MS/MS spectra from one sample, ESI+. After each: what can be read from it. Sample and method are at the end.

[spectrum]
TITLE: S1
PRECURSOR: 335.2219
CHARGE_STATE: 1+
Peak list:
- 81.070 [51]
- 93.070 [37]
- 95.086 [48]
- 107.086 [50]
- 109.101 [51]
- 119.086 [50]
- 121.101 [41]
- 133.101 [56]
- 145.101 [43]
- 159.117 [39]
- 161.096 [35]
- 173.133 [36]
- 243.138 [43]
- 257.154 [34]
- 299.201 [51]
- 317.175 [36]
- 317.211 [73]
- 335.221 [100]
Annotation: Level 3: related to the [M+H]+ ion of Verrucarol, CC1=CC2OC3CC(O)C(C)(C2(CO)CC1)C31CO1, with +C5H8 (+68.0626 Da). 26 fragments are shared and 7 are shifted. Likely C20H30O4, observed as [M+H]+. The scaffold is a hypothesis. tR 9.2 min.
Annotated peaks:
- 81.070 C6H9+
- 93.070 C7H9+
- 95.086 C7H11+
- 107.086 C8H11+
- 109.101 C8H13+
- 119.086 C9H11+
- 121.101 C9H13+
- 133.101 C10H13+
- 159.117 C12H15+ loss of C8H16O4
- 161.096 C11H13O+ loss of C9H18O3
- 173.133 C13H17+ loss of C7H14O4
- 299.201 C20H27O2+ loss of 2 H2O
- 317.211 C20H29O3+ loss of H2O
- 335.221 precursor

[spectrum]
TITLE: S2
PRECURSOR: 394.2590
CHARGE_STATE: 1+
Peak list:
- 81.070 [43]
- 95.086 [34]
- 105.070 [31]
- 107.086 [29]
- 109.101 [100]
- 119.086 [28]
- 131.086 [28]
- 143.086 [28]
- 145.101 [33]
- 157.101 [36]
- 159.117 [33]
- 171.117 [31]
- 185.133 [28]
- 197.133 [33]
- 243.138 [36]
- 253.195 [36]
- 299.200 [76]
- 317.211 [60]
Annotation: C22H36NO5+; most likely C22H32O5 as [M+NH4]+. No structure assigned. (p = 0.99). tR 9.2 min.
Annotated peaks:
- 81.070 C6H9+
- 95.086 C7H11+
- 105.070 C8H9+
- 107.086 C8H11+
- 109.101 C8H13+
- 119.086 C9H11+
- 131.086 C10H11+
- 143.086 C11H11+
- 157.101 C12H13+
- 159.117 C12H15+
- 171.117 C13H15+
- 185.133 C14H17+
- 197.133 C15H17+ loss of C7H19NO5
- 253.195 C19H25+ loss of C3H11NO5
- 299.200 C20H27O2+ loss of C2H9NO3
- 317.211 C20H29O3+ loss of C2H7NO2

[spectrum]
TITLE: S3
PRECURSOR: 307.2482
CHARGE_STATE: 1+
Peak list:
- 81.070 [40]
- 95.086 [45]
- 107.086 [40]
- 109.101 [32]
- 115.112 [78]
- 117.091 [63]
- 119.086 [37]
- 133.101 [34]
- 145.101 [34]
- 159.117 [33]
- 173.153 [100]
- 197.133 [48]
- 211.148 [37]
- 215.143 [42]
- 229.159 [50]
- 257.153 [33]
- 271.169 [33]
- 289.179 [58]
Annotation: C16H35O5+; most likely C16H34O5 as [M+H]+. No structure assigned. (p = 0.95). tR 9.2 min.
Chance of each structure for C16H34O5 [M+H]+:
- CCCCOCC(C)OCC(C)OCC(C)OCC(C)O (9%)
- 2-[2-[2-(2-butoxypropoxy)propoxy]propoxy]propan-1-ol, CCCCOC(C)COC(C)COC(C)COC(C)CO (3%)
- something else (88%)
Annotated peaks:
- 81.070 C6H9+
- 95.086 C7H11+
- 107.086 C8H11+
- 109.101 C8H13+ loss of C8H22O5
- 115.112 C7H15O+ loss of C9H20O4
- 117.091 C6H13O2+ loss of C10H22O3
- 119.086 C9H11+ loss of C7H24O5
- 133.101 C10H13+ loss of C6H22O5
- 159.117 C12H15+ loss of C4H20O5
- 173.153 C10H21O2+ loss of C6H14O3

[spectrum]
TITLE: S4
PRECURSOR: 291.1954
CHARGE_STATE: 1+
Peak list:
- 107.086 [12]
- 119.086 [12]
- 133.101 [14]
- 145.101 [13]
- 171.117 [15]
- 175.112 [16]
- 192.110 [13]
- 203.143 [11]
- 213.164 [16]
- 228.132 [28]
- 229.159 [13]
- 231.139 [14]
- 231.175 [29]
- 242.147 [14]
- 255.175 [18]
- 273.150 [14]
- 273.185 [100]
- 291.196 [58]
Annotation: C18H27O3+; most likely C18H26O3 as [M+H]+. No structure assigned. (p = 0.93). tR 9.2 min.
Annotated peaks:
- 107.086 C8H11+ loss of C10H16O3
- 119.086 C9H11+ loss of C9H16O3
- 133.101 C10H13+ loss of C8H14O3
- 171.117 C13H15+ loss of C5H12O3
- 175.112 C12H15O+ loss of C6H12O2
- 203.143 C14H19O+ loss of C4H8O2
- 213.164 C16H21+ loss of C2H6O3
- 229.159 C16H21O+ loss of C2H6O2
- 231.139 C15H19O2+ loss of C3H8O
- 231.175 C16H23O+ loss of C2H4O2
- 255.175 C18H23O+ loss of 2 H2O
- 273.185 C18H25O2+ loss of H2O
- 291.196 precursor

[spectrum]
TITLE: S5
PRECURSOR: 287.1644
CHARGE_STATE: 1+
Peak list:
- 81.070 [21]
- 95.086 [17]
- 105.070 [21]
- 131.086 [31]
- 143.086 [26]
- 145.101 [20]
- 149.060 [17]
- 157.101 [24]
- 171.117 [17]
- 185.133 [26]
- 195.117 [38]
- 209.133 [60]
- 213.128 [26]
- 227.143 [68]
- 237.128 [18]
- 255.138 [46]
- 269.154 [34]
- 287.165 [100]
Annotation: Ion formula C18H23O3+; adduct and structure open. (p = 1.00). tR 9.3 min.
Annotated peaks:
- 81.070 C6H9+
- 95.086 C7H11+ loss of C11H12O3
- 105.070 C8H9+ loss of C10H14O3
- 131.086 C10H11+ loss of C8H12O3
- 143.086 C11H11+ loss of C7H12O3
- 149.060 C9H9O2+ loss of C9H14O
- 157.101 C12H13+ loss of C6H10O3
- 171.117 C13H15+ loss of C5H8O3
- 185.133 C14H17+ loss of C4H6O3
- 195.117 C15H15+ loss of C3H8O3
- 209.133 C16H17+ loss of C2H6O3
- 213.128 C15H17O+ loss of C3H6O2
- 227.143 C16H19O+ loss of C2H4O2
- 237.128 C17H17O+ loss of CH6O2
- 255.138 C17H19O2+ loss of CH4O
- 269.154 C18H21O2+ loss of H2O
- 287.165 precursor

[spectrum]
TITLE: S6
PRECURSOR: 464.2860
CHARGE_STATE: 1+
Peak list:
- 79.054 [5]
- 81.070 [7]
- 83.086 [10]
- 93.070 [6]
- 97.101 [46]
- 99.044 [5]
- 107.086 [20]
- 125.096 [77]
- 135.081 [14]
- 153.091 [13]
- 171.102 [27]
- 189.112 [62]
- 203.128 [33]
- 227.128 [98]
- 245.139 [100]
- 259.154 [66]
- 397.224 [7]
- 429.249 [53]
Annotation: C22H42NO9+; most likely C22H38O9 as [M+NH4]+. No structure assigned. (p = 1.00). tR 9.3 min.
Chance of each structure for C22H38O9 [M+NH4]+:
- COC(=O)CCCCCCCC(=O)OCC(O)COC(=O)CCCCCCCC(=O)O (in silico) (5%)
- COC(=O)CCCCCCCC(=O)OC(CO)COC(=O)CCCCCCCC(=O)O (in silico) (4%)
- COC(=O)CCCCCCCC(=O)OCC(CO)OC(=O)CCCCCCCC(=O)O (in silico) (4%)
- something else (87%)
Annotated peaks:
- 79.054 C6H7+
- 81.070 C6H9+
- 83.086 C6H11+
- 93.070 C7H9+
- 97.101 C7H13+
- 99.044 C5H7O2+
- 107.086 C8H11+
- 125.096 C8H13O+
- 135.081 C9H11O+
- 153.091 C9H13O2+
- 171.102 C9H15O3+
- 189.112 C9H17O4+
- 203.128 C10H19O4+
- 227.128 C12H19O4+
- 245.139 C12H21O5+
- 259.154 C13H23O5+
- 397.224 C21H33O7+ loss of CH9NO2
- 429.249 C22H37O8+ loss of H2O + NH3

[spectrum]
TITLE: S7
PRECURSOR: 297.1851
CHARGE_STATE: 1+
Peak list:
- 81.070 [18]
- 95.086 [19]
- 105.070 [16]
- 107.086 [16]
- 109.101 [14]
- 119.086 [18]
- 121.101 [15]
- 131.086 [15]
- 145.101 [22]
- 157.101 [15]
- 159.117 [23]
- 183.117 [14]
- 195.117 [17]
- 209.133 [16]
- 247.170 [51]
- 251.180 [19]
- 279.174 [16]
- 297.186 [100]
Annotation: Ion formula C20H25O2+; adduct and structure open. (p = 1.00). tR 9.3 min.
Annotated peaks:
- 81.070 C6H9+
- 95.086 C7H11+
- 105.070 C8H9+ loss of C12H16O2
- 107.086 C8H11+ loss of C12H14O2
- 109.101 C8H13+ loss of C12H12O2
- 119.086 C9H11+ loss of C11H14O2
- 121.101 C9H13+ loss of C11H12O2
- 131.086 C10H11+ loss of C10H14O2
- 157.101 C12H13+ loss of C8H12O2
- 159.117 C12H15+ loss of C8H10O2
- 183.117 C14H15+ loss of C6H10O2
- 195.117 C15H15+ loss of C5H10O2
- 209.133 C16H17+ loss of C4H8O2
- 247.170 C16H23O2+ loss of C4H2
- 251.180 C19H23+ loss of CH2O2
- 279.174 C20H23O+ loss of H2O
- 297.186 precursor

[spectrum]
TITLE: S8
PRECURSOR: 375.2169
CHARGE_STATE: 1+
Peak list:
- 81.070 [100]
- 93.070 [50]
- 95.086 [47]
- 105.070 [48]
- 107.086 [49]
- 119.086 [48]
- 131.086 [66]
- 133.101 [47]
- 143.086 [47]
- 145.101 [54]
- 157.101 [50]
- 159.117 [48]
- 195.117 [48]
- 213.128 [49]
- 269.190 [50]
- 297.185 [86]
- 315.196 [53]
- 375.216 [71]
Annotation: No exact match. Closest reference: Confertiflorin, C=C1C(=O)OC2C1C(OC(C)=O)CC(C)C1CCC(=O)C12C ([M+H]+ 307.1540), shifted by +68.0626 (+C5H8). (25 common, 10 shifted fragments) Likely C22H30O5, observed as [M+H]+. The link is tentative. tR 9.3 min.
Annotated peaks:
- 81.070 C6H9+
- 93.070 C7H9+
- 95.086 C7H11+
- 105.070 C8H9+
- 107.086 C8H11+
- 119.086 C9H11+
- 131.086 C10H11+
- 133.101 C10H13+
- 143.086 C11H11+
- 157.101 C12H13+
- 159.117 C12H15+
- 213.128 C15H17O+ loss of C7H14O4
- 269.190 C19H25O+ loss of C3H6O4
- 297.185 C20H25O2+ loss of C2H6O3
- 315.196 C20H27O3+ loss of C2H4O2
- 375.216 precursor

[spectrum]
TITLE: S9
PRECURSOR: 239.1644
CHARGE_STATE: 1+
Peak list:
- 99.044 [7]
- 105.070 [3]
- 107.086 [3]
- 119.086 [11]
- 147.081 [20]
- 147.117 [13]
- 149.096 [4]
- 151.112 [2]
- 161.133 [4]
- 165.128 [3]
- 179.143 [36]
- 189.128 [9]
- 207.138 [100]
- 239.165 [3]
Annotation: C14H23O3+; most likely C14H22O3 as [M+H]+. No structure assigned. (p = 0.95). tR 9.4 min.
Annotated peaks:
- 99.044 C5H7O2+ loss of C9H16O
- 119.086 C9H11+ loss of C5H12O3
- 147.117 C11H15+ loss of C3H8O3
- 149.096 C10H13O+ loss of C4H10O2
- 179.143 C12H19O+ loss of C2H4O2
- 189.128 C13H17O+ loss of CH6O2
- 207.138 C13H19O2+ loss of CH4O
- 239.165 precursor

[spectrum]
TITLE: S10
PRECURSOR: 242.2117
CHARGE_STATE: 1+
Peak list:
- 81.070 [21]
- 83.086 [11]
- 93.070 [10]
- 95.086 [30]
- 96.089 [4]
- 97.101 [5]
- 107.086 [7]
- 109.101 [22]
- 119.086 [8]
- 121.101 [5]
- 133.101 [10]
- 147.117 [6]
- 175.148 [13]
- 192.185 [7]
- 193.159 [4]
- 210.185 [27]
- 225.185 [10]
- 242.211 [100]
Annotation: Ion formula C14H28NO2+; adduct and structure open. (p = 1.00). tR 9.4 min.
Annotated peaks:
- 81.070 C6H9+ loss of C8H19NO2
- 83.086 C6H11+ loss of C8H17NO2
- 93.070 C7H9+ loss of C7H19NO2
- 95.086 C7H11+ loss of C7H17NO2
- 97.101 C7H13+ loss of C7H15NO2
- 107.086 C8H11+ loss of C6H17NO2
- 109.101 C8H13+ loss of C6H15NO2
- 119.086 C9H11+ loss of C5H17NO2
- 121.101 C9H13+ loss of C5H15NO2
- 133.101 C10H13+ loss of C4H15NO2
- 147.117 C11H15+ loss of C3H13NO2
- 175.148 C13H19+ loss of CH9NO2
- 193.159 C13H21O+ loss of CH7NO
- 210.185 C13H24NO+ loss of CH4O
- 225.185 C14H25O2+ loss of NH3
- 242.211 precursor

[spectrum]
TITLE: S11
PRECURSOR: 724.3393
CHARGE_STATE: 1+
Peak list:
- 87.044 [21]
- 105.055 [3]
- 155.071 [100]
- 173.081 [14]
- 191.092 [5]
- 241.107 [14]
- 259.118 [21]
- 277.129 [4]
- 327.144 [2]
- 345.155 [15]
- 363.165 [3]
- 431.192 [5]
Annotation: C32H54NO17+; most likely C32H50O17 as [M+NH4]+. No structure assigned. (p = 1.00). tR 9.4 min.
Chance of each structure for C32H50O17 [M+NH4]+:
- CC(O)CC(=O)OC(C)CC(=O)OC(C)CC(=O)OC(C)CC(=O)OC(C)CC(=O)OC(C)CC(=O)OC(C)CC(=O)OC(C)CC(=O)O (in silico) (24%)
- something else (76%)
Annotated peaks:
- 87.044 C4H7O2+
- 155.071 C8H11O3+
- 173.081 C8H13O4+
- 191.092 C8H15O5+
- 241.107 C12H17O5+
- 259.118 C12H19O6+
- 277.129 C12H21O7+
- 345.155 C16H25O8+
- 431.192 C20H31O10+

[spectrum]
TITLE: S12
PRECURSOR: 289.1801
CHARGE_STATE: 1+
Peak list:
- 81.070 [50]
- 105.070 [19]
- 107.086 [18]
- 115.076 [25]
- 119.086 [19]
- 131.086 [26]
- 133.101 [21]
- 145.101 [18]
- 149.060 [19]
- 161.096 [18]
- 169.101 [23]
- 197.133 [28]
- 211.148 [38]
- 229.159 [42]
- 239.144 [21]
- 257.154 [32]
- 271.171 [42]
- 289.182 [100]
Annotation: Ion formula C18H25O3+; adduct and structure open. (p = 1.00). tR 9.5 min.
Annotated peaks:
- 81.070 C6H9+
- 105.070 C8H9+ loss of C10H16O3
- 107.086 C8H11+ loss of C10H14O3
- 115.076 C6H11O2+ loss of C12H14O
- 119.086 C9H11+ loss of C9H14O3
- 131.086 C10H11+ loss of C8H14O3
- 133.101 C10H13+ loss of C8H12O3
- 149.060 C9H9O2+ loss of C9H16O
- 161.096 C11H13O+ loss of C7H12O2
- 169.101 C13H13+ loss of C5H12O3
- 197.133 C15H17+ loss of C3H8O3
- 211.148 C16H19+ loss of C2H6O3
- 229.159 C16H21O+ loss of C2H4O2
- 239.144 C17H19O+ loss of CH6O2
- 257.154 C17H21O2+ loss of CH4O
- 289.182 precursor

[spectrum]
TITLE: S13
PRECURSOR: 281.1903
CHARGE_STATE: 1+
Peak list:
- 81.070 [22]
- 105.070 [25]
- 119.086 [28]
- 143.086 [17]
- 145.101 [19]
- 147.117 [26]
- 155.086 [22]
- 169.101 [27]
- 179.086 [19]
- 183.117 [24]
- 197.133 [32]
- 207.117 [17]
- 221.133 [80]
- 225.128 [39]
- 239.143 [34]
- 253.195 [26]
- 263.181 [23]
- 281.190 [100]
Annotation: Ion formula C20H25O+; adduct and structure open. (p = 1.00). tR 9.5 min.
Annotated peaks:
- 81.070 C6H9+
- 105.070 C8H9+ loss of C12H16O
- 119.086 C9H11+ loss of C11H14O
- 143.086 C11H11+ loss of C9H14O
- 147.117 C11H15+ loss of C9H10O
- 155.086 C12H11+ loss of C8H14O
- 169.101 C13H13+ loss of C7H12O
- 179.086 C14H11+ loss of C6H14O
- 183.117 C14H15+ loss of C6H10O
- 197.133 C15H17+ loss of C5H8O
- 207.117 C16H15+ loss of C4H10O
- 221.133 C17H17+ loss of C3H8O
- 225.128 C16H17O+ loss of C4H8
- 239.143 C17H19O+ loss of C3H6
- 253.195 C19H25+ loss of CO
- 281.190 precursor

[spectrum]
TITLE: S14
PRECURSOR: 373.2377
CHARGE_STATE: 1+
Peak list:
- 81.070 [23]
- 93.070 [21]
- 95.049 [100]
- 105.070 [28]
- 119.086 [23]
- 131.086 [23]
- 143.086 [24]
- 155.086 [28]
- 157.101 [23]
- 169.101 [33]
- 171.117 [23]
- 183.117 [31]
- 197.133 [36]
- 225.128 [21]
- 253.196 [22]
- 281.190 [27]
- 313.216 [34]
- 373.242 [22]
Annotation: Ion formula C23H33O4+; adduct and structure open. (p = 1.00). tR 9.5 min.
Annotated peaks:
- 81.070 C6H9+
- 93.070 C7H9+
- 95.049 C6H7O+
- 105.070 C8H9+
- 119.086 C9H11+
- 131.086 C10H11+
- 143.086 C11H11+
- 155.086 C12H11+
- 157.101 C12H13+
- 169.101 C13H13+
- 171.117 C13H15+
- 183.117 C14H15+ loss of C9H18O4
- 197.133 C15H17+ loss of C8H16O4
- 225.128 C16H17O+ loss of C7H16O3
- 253.196 C19H25+ loss of C4H8O4
- 281.190 C20H25O+ loss of C3H8O3
- 313.216 C21H29O2+ loss of C2H4O2
- 373.242 precursor

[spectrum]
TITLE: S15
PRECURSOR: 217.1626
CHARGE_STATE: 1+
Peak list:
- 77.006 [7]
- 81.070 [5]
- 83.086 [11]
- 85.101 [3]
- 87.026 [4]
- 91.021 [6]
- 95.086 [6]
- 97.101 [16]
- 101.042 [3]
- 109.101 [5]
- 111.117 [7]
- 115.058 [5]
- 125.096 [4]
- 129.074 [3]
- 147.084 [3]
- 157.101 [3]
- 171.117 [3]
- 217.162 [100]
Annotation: C12H25OS+; most likely C12H24OS as [M+H]+. No structure assigned. (p = 0.96). tR 9.5 min.
Annotated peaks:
- 77.006 C2H5OS+ loss of C10H20
- 81.070 C6H9+ loss of C6H16OS
- 83.086 C6H11+ loss of C6H14OS
- 85.101 C6H13+ loss of C6H12OS
- 87.026 C4H7S+ loss of C8H18O
- 91.021 C3H7OS+ loss of C9H18
- 95.086 C7H11+ loss of C5H14OS
- 97.101 C7H13+ loss of C5H12OS
- 101.042 C5H9S+ loss of C7H16O
- 109.101 C8H13+ loss of C4H12OS
- 111.117 C8H15+ loss of C4H10OS
- 115.058 C6H11S+ loss of C6H14O
- 125.096 C8H13O+ loss of C4H12S
- 129.074 C7H13S+ loss of C5H12O
- 147.084 C7H15OS+ loss of C5H10
- 217.162 precursor

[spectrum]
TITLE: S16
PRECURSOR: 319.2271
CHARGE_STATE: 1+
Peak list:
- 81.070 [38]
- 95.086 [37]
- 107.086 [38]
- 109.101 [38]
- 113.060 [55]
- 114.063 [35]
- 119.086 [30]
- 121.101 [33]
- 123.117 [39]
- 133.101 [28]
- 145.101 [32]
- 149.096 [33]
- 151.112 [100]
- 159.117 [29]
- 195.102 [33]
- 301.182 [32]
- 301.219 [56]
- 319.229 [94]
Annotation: Ion formula C20H31O3+; adduct and structure open. (p = 1.00). tR 9.5 min.
Annotated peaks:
- 81.070 C6H9+
- 95.086 C7H11+
- 107.086 C8H11+
- 109.101 C8H13+
- 113.060 C6H9O2+
- 119.086 C9H11+
- 121.101 C9H13+ loss of C11H18O3
- 123.117 C9H15+ loss of C11H16O3
- 133.101 C10H13+ loss of C10H18O3
- 149.096 C10H13O+ loss of C10H18O2
- 151.112 C10H15O+ loss of C10H16O2
- 159.117 C12H15+ loss of C8H16O3
- 195.102 C11H15O3+ loss of C9H16
- 319.229 precursor

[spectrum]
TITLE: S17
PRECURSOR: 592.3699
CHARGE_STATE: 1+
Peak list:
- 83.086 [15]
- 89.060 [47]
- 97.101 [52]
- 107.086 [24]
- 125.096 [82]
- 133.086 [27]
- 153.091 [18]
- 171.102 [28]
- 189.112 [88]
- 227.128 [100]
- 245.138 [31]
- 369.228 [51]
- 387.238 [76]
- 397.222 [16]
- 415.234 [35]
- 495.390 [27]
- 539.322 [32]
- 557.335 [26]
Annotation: C29H54NO11+; most likely C29H50O11 as [M+NH4]+. No structure assigned. (p = 0.96). tR 9.6 min.
Annotated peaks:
- 83.086 C6H11+
- 89.060 C4H9O2+
- 97.101 C7H13+
- 107.086 C8H11+
- 125.096 C8H13O+
- 133.086 C6H13O3+
- 153.091 C9H13O2+
- 171.102 C9H15O3+
- 189.112 C9H17O4+
- 227.128 C12H19O4+
- 245.138 C12H21O5+
- 369.228 C20H33O6+
- 387.238 C20H35O7+
- 415.234 C21H35O8+ loss of C8H19NO3
- 539.322 C29H47O9+ loss of 2 H2O + NH3

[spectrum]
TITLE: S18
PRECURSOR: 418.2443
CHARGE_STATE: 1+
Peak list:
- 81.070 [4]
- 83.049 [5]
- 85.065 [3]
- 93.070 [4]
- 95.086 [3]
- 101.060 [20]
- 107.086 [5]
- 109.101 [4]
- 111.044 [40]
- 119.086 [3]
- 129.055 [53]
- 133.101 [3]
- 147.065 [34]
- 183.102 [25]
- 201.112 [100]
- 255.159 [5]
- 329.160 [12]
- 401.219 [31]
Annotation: Ion formula C20H36NO8+; adduct and structure open. (p = 1.00). tR 9.6 min.
Annotated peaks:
- 81.070 C6H9+
- 83.049 C5H7O+
- 101.060 C5H9O2+
- 107.086 C8H11+
- 109.101 C8H13+
- 111.044 C6H7O2+
- 129.055 C6H9O3+
- 147.065 C6H11O4+
- 183.102 C10H15O3+
- 201.112 C10H17O4+
- 255.159 C14H23O4+ loss of C6H13NO4
- 329.160 C16H25O7+ loss of C4H11NO
- 401.219 C20H33O8+ loss of NH3

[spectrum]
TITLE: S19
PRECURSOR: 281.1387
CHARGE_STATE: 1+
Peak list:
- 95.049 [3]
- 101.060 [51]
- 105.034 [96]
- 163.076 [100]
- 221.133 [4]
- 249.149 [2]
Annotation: C15H21O5+; most likely C15H20O5 as [M+H]+. No structure assigned. Likely class: Benzene and substituted derivatives. (p = 0.97). tR 9.7 min.
Annotated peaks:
- 101.060 C5H9O2+ loss of C10H12O3
- 105.034 C7H5O+ loss of C8H16O4
- 163.076 C10H11O2+ loss of C5H10O3

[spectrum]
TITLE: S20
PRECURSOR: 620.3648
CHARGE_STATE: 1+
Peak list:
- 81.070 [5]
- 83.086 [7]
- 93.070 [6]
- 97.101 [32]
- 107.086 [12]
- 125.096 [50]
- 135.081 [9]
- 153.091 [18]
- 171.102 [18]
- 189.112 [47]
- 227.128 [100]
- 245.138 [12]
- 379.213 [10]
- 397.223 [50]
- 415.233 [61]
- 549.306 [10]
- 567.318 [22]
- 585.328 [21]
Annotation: Ion formula probably C30H54NO12+. tR 9.7 min.
Annotated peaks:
- 81.070 C6H9+
- 83.086 C6H11+
- 93.070 C7H9+
- 97.101 C7H13+
- 107.086 C8H11+
- 125.096 C8H13O+
- 135.081 C9H11O+
- 153.091 C9H13O2+
- 171.102 C9H15O3+
- 189.112 C9H17O4+
- 227.128 C12H19O4+
- 245.138 C12H21O5+
- 397.223 C21H33O7+
- 415.233 C21H35O8+
- 549.306 C30H45O9+ loss of H9NO3
- 567.318 C30H47O10+ loss of 2 H2O + NH3
- 585.328 C30H49O11+ loss of H2O + NH3

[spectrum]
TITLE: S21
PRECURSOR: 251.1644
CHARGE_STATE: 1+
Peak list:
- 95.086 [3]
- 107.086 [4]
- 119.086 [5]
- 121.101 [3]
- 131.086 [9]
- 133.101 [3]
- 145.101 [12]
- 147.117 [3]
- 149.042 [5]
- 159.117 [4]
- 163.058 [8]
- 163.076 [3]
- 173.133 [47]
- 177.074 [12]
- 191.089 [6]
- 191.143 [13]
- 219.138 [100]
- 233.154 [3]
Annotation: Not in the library, but it fragments like Methyl jasmonate (CCC=CCC1C(=O)CCC1CC(=O)OC) offset by +26.0157 = +C2H2. (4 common, 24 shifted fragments) Ion C15H23O3+, neutral C15H22O3. Treat the relationship as a lead only. tR 9.7 min.
Annotated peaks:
- 95.086 C7H11+ loss of C8H12O3
- 107.086 C8H11+ loss of C7H12O3
- 119.086 C9H11+ loss of C6H12O3
- 121.101 C9H13+ loss of C6H10O3
- 131.086 C10H11+ loss of C5H12O3
- 133.101 C10H13+ loss of C5H10O3
- 147.117 C11H15+ loss of C4H8O3
- 159.117 C12H15+ loss of C3H8O3
- 163.076 C10H11O2+ loss of C5H12O
- 173.133 C13H17+ loss of C2H6O3
- 191.143 C13H19O+ loss of C2H4O2
- 219.138 C14H19O2+ loss of CH4O
- 233.154 C15H21O2+ loss of H2O

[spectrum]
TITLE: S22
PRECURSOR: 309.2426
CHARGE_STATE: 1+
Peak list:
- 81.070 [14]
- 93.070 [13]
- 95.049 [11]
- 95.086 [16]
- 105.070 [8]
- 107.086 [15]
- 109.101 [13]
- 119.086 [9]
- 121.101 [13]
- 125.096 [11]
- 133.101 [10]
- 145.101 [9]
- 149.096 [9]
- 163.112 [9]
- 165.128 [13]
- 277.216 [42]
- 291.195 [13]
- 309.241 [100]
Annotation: Ion formula C19H33O3+; adduct and structure open. (p = 1.00). tR 9.7 min.
Annotated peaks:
- 81.070 C6H9+
- 93.070 C7H9+
- 95.049 C6H7O+
- 95.086 C7H11+
- 105.070 C8H9+
- 107.086 C8H11+
- 109.101 C8H13+
- 119.086 C9H11+ loss of C10H22O3
- 121.101 C9H13+ loss of C10H20O3
- 125.096 C8H13O+ loss of C11H20O2
- 133.101 C10H13+ loss of C9H20O3
- 149.096 C10H13O+ loss of C9H20O2
- 163.112 C11H15O+ loss of C8H18O2
- 165.128 C11H17O+ loss of C8H16O2
- 277.216 C18H29O2+ loss of CH4O
- 309.241 precursor

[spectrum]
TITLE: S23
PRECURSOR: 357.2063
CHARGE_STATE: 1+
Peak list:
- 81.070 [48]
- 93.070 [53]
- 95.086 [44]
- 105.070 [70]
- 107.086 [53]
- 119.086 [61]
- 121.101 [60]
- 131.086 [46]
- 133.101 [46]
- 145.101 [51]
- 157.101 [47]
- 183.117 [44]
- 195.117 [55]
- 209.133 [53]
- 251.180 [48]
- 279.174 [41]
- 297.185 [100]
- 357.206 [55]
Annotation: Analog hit: Iloprost | CC#CCC(C)C(O)C=CC1C(O)CC2CC(=CCCCC(=O)O)CC21 | [M+H-H2O]+ | delta +13.9793 | +O -H2. 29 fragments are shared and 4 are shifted. That gives C22H29O4+. The scaffold is a hypothesis. tR 9.7 min.
Annotated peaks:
- 81.070 C6H9+
- 93.070 C7H9+
- 95.086 C7H11+
- 105.070 C8H9+
- 107.086 C8H11+
- 119.086 C9H11+
- 121.101 C9H13+
- 131.086 C10H11+
- 133.101 C10H13+
- 157.101 C12H13+
- 183.117 C14H15+ loss of C8H14O4
- 195.117 C15H15+ loss of C7H14O4
- 209.133 C16H17+ loss of C6H12O4
- 357.206 precursor

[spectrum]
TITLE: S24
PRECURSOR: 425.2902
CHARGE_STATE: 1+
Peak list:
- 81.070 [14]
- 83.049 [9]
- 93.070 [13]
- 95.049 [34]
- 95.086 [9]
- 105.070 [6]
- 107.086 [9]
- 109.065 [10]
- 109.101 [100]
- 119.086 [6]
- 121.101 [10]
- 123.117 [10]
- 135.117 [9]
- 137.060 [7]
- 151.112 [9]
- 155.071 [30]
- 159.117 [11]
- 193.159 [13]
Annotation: Ion formula C24H41O6+; adduct and structure open. (p = 1.00). tR 9.7 min.
Annotated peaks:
- 81.070 C6H9+
- 83.049 C5H7O+
- 93.070 C7H9+
- 95.049 C6H7O+
- 95.086 C7H11+
- 105.070 C8H9+
- 107.086 C8H11+
- 109.065 C7H9O+
- 109.101 C8H13+
- 119.086 C9H11+
- 121.101 C9H13+
- 123.117 C9H15+
- 135.117 C10H15+
- 137.060 C8H9O2+
- 151.112 C10H15O+
- 155.071 C8H11O3+
- 159.117 C12H15+
- 193.159 C13H21O+

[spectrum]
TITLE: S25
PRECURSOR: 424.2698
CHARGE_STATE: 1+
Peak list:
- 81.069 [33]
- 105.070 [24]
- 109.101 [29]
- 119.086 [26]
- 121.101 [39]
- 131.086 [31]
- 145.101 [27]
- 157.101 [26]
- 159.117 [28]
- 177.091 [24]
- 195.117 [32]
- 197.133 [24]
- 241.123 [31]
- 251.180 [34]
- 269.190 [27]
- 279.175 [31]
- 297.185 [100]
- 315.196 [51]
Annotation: C23H38NO6+; most likely C23H34O6 as [M+NH4]+. No structure assigned. (p = 0.99). tR 9.7 min.
Annotated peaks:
- 81.069 C6H9+
- 105.070 C8H9+
- 109.101 C8H13+
- 119.086 C9H11+
- 121.101 C9H13+
- 131.086 C10H11+
- 157.101 C12H13+
- 159.117 C12H15+
- 177.091 C11H13O2+
- 195.117 C15H15+
- 197.133 C15H17+
- 279.175 C20H23O+ loss of C3H15NO5
- 297.185 C20H25O2+ loss of C3H13NO4
- 315.196 C20H27O3+ loss of C3H11NO3

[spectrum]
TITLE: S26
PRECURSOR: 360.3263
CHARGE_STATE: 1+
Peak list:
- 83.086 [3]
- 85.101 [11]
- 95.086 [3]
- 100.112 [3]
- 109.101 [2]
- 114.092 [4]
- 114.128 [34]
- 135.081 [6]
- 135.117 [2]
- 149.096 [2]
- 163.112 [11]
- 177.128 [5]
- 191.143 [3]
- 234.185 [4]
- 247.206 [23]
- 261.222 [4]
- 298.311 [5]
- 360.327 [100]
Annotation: C24H42NO+; most likely C24H41NO as [M+H]+. No structure assigned. (p = 0.71). tR 9.8 min.
Annotated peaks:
- 83.086 C6H11+
- 85.101 C6H13+
- 95.086 C7H11+
- 100.112 C6H14N+
- 109.101 C8H13+
- 114.092 C6H12NO+
- 114.128 C7H16N+
- 135.081 C9H11O+
- 135.117 C10H15+
- 149.096 C10H13O+
- 163.112 C11H15O+ loss of C13H27N
- 177.128 C12H17O+ loss of C12H25N
- 191.143 C13H19O+ loss of C11H23N
- 234.185 C15H24NO+ loss of C9H18
- 247.206 C17H27O+ loss of C7H15N
- 261.222 C18H29O+ loss of C6H13N
- 360.327 precursor

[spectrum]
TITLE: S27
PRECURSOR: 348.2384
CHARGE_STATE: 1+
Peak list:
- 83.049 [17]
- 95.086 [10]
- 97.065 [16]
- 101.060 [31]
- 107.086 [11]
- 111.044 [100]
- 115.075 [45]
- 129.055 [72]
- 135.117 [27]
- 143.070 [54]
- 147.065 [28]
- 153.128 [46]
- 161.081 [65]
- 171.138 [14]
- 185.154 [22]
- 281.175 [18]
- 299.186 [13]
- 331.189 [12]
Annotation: C17H34NO6+; most likely C17H30O6 as [M+NH4]+. No structure assigned. (p = 0.99). tR 9.8 min.
Annotated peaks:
- 83.049 C5H7O+
- 95.086 C7H11+
- 97.065 C6H9O+
- 101.060 C5H9O2+
- 107.086 C8H11+
- 111.044 C6H7O2+
- 115.075 C6H11O2+
- 129.055 C6H9O3+
- 135.117 C10H15+
- 143.070 C7H11O3+
- 147.065 C6H11O4+
- 153.128 C10H17O+ loss of C7H17NO5
- 161.081 C7H13O4+ loss of C10H21NO2
- 171.138 C10H19O2+ loss of C7H15NO4
- 185.154 C11H21O2+ loss of C6H13NO4
- 281.175 C16H25O4+ loss of CH9NO2
- 299.186 C16H27O5+ loss of CH7NO

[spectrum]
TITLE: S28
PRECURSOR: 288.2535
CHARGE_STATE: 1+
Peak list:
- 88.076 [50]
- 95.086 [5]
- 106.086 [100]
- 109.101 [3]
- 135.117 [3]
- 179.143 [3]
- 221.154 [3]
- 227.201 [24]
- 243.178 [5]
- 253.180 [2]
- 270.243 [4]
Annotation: Lauryl diethanolamide, C16H33NO3, [M+H]+, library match (level 2). SMILES CCCCCCCCCCCC(=O)N(CCO)CCO The spectrum does not place double bonds or branches. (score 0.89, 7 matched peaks). tR 9.8 min.
Annotated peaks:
- 88.076 C4H10NO+
- 95.086 C7H11+ loss of C9H23NO3
- 106.086 C4H12NO2+ loss of C12H22O
- 109.101 C8H13+ loss of C8H21NO3
- 227.201 C14H27O2+ loss of C2H7NO
- 270.243 C16H32NO2+ loss of H2O

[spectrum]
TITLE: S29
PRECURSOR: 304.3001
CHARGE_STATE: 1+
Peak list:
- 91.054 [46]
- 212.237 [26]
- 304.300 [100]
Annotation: Benzododecinium, CCCCCCCCCCCC[N+](C)(C)Cc1ccccc1 or a close isomer (C21H38N, [M]+). (p = 0.97). tR 9.8 min.
Chance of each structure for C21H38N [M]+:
- Benzododecinium, CCCCCCCCCCCC[N+](C)(C)Cc1ccccc1 (97%)
- something else (3%)
Annotated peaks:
- 91.054 C7H7+
- 212.237 C14H30N+ loss of C7H8
- 304.300 precursor

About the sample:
Source given for the study: environmental samples
Mass spectrometer: Q Exactive
Study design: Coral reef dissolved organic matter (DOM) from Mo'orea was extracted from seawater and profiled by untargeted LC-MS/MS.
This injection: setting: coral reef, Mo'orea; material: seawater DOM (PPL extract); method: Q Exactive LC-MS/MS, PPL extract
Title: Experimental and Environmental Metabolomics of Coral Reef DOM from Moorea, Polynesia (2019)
